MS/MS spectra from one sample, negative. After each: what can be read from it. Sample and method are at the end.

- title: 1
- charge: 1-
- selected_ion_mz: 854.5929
[105.132,8]
[229.091,9]
[283.265,29] "C18H35O2-"
[301.226,10]
[303.233,100] "C20H31O2-"
[430.111,10]
[500.855,10]
[508.334,10]
[794.561,46]
$$$$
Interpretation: [M+HCOO]- of PC 38:4, C46H84NO8P. (p = 0.94). Eluted at 1209 s. Collision energy 25.

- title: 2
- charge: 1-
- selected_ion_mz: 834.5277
[85.050,16]
[112.985,26]
[152.995,37] "C3H6O5P-"
[248.961,19]
[283.265,100] "C18H35O2-"
[301.222,40]
[303.232,39] "C20H31O2-"
[419.259,62] "C28H35O3-"
[451.305,15] "C26H43O6-"
[632.503,17]
[646.216,15]
[747.497,53] "C43H72O8P-"
[766.538,36]
[834.518,19]
$$$$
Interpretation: Likely formula C46H78NO10P ([M-H]-, ion C46H77NO10P-). (p = 0.96). Eluted at 1244 s. Collision energy 25.

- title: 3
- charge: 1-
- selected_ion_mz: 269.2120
[168.049,2]
[184.925,2]
[225.149,2] "C13H21O3-"
[225.222,7] "C15H29O-"
[251.201,5] "C16H27O2-"
[269.212,100] "C16H29O3- (precursor)"
$$$$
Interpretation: Ion formula C16H29O3-; adduct and structure open. (p = 0.96). Eluted at 1110 s. Collision energy 25.

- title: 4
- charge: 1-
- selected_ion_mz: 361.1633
[118.093,9]
[161.082,9] "C7H13O4-"
[221.154,48] "C14H21O2-"
[228.802,15]
[236.105,82] "C13H16O4-•"
[293.176,100] "C17H25O4-"
[301.219,9]
[328.932,10]
[361.164,19] "C18H26NaO6- (precursor)"
$$$$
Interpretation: Likely formula C17H26O4 ([M-H+HCOONa]-, ion C18H26NaO6-). This ion alone may not settle the call. (p = 0.91). Eluted at 1035 s. Collision energy 25.

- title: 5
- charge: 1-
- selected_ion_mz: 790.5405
[110.934,10]
[140.012,9] "C2H7NO4P-"
[165.043,8]
[196.037,9] "C5H11NO5P-"
[255.232,12] "C16H31O2-"
[283.264,49] "C18H35O2-"
[301.206,13]
[301.238,12] "C17H33O4-"
[327.233,100] "C22H31O2-"
[404.423,9]
[480.307,14]
[564.179,9]
[790.538,56] "C45H77NO8P- (precursor)"
$$$$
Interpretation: phosphatidylethanolamine; PE 18:0_22:6; C45H78NO8P; [M-H]-. Eluted at 1176 s. Collision energy 25.

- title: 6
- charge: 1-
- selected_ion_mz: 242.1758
[181.159,7] "C12H21O-"
[225.149,16] "C13H21O3-"
[242.175,100] "C13H24NO3- (precursor)"
$$$$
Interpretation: Likely formula C13H25NO3 ([M-H]-, ion C13H24NO3-). (p = 0.99). Eluted at 1220 s. Collision energy 25.
Ranked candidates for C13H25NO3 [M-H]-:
  2-amino-4-oxotridecanoic acid, CCCCCCCCCC(=O)CC(N)C(=O)O 8%
  13-amino-13-oxotridecanoic acid, NC(=O)CCCCCCCCCCCC(=O)O (in silico) 4%
  other 88%

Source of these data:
Sample origin: Mus musculus
MS platform: Thermo Q Exactive Plus Orbitrap
Study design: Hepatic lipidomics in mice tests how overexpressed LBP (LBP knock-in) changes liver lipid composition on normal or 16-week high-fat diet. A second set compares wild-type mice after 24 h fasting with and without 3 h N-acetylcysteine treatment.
Material: liver
Genotype: wild type
Method: negative mode, reversed phase C18
Treatment: 24 h fasting, no NAC
Run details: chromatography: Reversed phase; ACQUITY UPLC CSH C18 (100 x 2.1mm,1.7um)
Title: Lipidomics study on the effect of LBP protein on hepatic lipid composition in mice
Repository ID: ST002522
